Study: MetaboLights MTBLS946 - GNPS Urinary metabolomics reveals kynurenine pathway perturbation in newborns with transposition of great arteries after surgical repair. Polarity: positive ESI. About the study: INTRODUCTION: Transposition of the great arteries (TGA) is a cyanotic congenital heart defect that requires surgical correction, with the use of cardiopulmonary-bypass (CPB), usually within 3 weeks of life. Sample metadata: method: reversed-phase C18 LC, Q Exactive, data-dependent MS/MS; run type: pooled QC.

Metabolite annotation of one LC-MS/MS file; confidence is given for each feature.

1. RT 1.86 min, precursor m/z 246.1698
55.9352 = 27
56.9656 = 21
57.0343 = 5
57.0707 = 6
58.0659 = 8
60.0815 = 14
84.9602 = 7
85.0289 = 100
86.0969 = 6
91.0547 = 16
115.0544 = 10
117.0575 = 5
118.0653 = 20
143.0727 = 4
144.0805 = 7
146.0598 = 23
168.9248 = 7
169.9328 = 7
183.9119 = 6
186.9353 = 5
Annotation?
The ion is C12H24NO4+.

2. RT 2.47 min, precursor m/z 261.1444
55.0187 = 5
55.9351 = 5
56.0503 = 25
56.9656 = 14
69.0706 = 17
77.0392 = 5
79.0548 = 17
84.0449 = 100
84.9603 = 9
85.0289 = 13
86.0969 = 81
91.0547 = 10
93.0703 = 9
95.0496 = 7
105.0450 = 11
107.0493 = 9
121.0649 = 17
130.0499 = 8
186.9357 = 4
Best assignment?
Likely formula C11H20N2O5 ([M+H]+, ion C11H21N2O5+).
Chance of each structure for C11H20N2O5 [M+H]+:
- gamma-Glu-Ile, CCC(C)C(NC(=O)CCC(N)C(=O)O)C(=O)O (21%)
- 2-[[(4S)-4-amino-4-carboxybutanoyl]amino]hexanoic acid, CCCCC(NC(=O)CCC(N)C(=O)O)C(=O)O (7%)
- something else (72%)

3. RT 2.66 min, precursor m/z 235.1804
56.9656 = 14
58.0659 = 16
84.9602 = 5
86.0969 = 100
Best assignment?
Likely formula C14H22N2O ([M+H]+, ion C14H23N2O+).

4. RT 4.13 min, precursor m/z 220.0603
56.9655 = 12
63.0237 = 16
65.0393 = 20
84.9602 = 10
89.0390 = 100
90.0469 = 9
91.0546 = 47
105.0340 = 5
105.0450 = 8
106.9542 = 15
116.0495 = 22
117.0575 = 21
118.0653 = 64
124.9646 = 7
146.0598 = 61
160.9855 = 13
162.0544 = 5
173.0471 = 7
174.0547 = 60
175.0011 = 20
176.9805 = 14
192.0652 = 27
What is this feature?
Likely formula C11H9NO4 ([M+H]+, ion C11H10NO4+).

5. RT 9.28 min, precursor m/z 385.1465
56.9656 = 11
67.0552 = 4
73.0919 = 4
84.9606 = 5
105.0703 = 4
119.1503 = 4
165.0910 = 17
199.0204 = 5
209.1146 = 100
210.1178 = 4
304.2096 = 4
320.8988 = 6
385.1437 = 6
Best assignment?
Likely formula C16H26O9 ([M+Na]+, ion C16H26NaO9+).

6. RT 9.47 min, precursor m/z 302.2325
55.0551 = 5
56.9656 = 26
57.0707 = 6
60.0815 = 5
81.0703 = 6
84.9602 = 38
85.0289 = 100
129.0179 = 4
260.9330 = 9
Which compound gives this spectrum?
The ion is C16H32NO4+. Likely class: Fatty Acyls.

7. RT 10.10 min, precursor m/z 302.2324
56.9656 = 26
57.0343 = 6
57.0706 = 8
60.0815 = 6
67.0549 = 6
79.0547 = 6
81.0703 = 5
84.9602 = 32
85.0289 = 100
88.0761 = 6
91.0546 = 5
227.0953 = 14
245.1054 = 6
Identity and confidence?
The ion is C16H32NO4+.

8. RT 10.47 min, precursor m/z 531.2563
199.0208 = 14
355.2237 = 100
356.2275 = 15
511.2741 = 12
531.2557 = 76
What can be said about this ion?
Likely formula C27H40O9 ([M+Na]+, ion C27H40NaO9+).
Chance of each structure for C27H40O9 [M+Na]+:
- CC12CCC(O)CC1=CCC1C2CCC2(C)C(C(=O)COC3OC(C(=O)O)C(O)C(O)C3O)CCC12 (11%)
- something else (89%)
